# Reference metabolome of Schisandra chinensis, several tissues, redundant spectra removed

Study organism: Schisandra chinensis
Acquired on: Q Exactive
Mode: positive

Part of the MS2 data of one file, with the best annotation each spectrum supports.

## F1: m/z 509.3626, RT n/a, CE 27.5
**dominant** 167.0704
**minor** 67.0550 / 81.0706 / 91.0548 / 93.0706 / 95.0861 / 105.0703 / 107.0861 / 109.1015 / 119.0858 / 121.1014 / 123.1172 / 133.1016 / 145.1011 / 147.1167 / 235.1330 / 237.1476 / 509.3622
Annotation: Best ion formula, uncertain: C33H49O4+.
Peaks:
67.0550 C5H7+
81.0706 C6H9+
91.0548 C7H7+
93.0706 C7H9+
95.0861 C7H11+
105.0703 C8H9+
107.0861 C8H11+
109.1015 C8H13+
119.0858 C9H11+
121.1014 C9H13+
123.1172 C9H15+
133.1016 C10H13+
145.1011 C11H13+
147.1167 C11H15+
167.0704 C9H11O3+
235.1330 C14H19O3+
509.3622 precursor

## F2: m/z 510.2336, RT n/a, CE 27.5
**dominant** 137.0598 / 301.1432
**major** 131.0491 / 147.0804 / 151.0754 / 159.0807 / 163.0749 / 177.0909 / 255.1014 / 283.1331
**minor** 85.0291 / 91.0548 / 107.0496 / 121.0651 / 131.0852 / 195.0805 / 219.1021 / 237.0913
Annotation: Likely formula C25H32O10 ([M+NH4]+, ion C25H36NO10+). Likely class: 2-arylbenzofuran flavonoids.
Peaks:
85.0291 C4H5O2+
91.0548 C7H7+
107.0496 C7H7O+
121.0651 C8H9O+
131.0491 C9H7O+
131.0852 C10H11+
137.0598 C8H9O2+
147.0804 C10H11O+
151.0754 C9H11O2+
159.0807 C11H11O+
163.0749 C10H11O2+
177.0909 C11H13O2+
195.0805 C14H11O+
219.1021 C13H15O3+
237.0913 C16H13O2+
255.1014 C16H15O3+
283.1331 C18H19O3+
301.1432 C18H21O4+
Chance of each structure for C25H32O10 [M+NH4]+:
COc1cc(C2Oc3ccc(CCCO)cc3C2COC2OC(CO)C(O)C(O)C2O)ccc1O (in silico), p=0.13
COc1cc(C2Oc3c(OC)cc(CCCO)cc3C2COC2OC(CO)C(O)C2O)ccc1O, p=0.07
COc1cc(C2Oc3c(OC)cc(CCCO)cc3C2COC2OCC(O)C(O)C2O)ccc1O, p=0.04
none of these, p=0.76

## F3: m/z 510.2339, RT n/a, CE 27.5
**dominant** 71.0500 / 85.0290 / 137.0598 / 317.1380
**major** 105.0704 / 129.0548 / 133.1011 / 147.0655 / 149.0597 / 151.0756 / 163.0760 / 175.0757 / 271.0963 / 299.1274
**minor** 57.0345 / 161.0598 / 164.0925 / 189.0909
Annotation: Level 3: C25H32O10 | [M+NH4]+ | Massonianoside B or isomer | COc1cc(C2Oc3c(O)cc(CCCO)cc3C2CO)ccc1OC1OC(C)C(O)C(O)C1O.
Peaks:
57.0345 C3H5O+
71.0500 C4H7O+
85.0290 C4H5O2+
129.0548 C6H9O3+
137.0598 C8H9O2+
147.0655 C6H11O4+
149.0597 C9H9O2+
151.0756 C9H11O2+
161.0598 C10H9O2+
163.0760 C10H11O2+
164.0925 C6H14NO4+
175.0757 C11H11O2+
189.0909 C12H13O2+
271.0963 C16H15O4+
299.1274 C18H19O4+
317.1380 C18H21O5+ (C7H15NO5 lost)

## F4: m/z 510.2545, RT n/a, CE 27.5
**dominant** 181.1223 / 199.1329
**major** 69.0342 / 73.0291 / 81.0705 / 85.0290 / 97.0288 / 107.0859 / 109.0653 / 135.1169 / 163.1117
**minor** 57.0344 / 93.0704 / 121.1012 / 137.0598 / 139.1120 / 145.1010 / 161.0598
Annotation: Likely formula C22H36O12 ([M+NH4]+, ion C22H40NO12+).
Peaks:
57.0344 C3H5O+
69.0342 C4H5O+
73.0291 C3H5O2+
81.0705 C6H9+
85.0290 C4H5O2+
93.0704 C7H9+
97.0288 C5H5O2+
107.0859 C8H11+
109.0653 C7H9O+
121.1012 C9H13+
135.1169 C10H15+
137.0598 C8H9O2+
139.1120 C9H15O+
145.1010 C11H13+
161.0598 C10H9O2+
163.1117 C11H15O+
181.1223 C11H17O2+
199.1329 C11H19O3+

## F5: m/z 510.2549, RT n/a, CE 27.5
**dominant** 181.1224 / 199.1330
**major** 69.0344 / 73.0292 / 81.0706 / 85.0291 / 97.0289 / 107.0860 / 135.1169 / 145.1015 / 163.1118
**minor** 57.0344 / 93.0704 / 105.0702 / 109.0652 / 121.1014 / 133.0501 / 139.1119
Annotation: Likely formula C22H36O12 ([M+NH4]+, ion C22H40NO12+).
Peaks:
57.0344 C3H5O+
69.0344 C4H5O+
73.0292 C3H5O2+
81.0706 C6H9+
85.0291 C4H5O2+
93.0704 C7H9+
97.0289 C5H5O2+
105.0702 C8H9+
107.0860 C8H11+
109.0652 C7H9O+
121.1014 C9H13+
133.0501 C5H9O4+
135.1169 C10H15+
139.1119 C9H15O+
145.1015 C11H13+
163.1118 C11H15O+
181.1224 C11H17O2+
199.1330 C11H19O3+
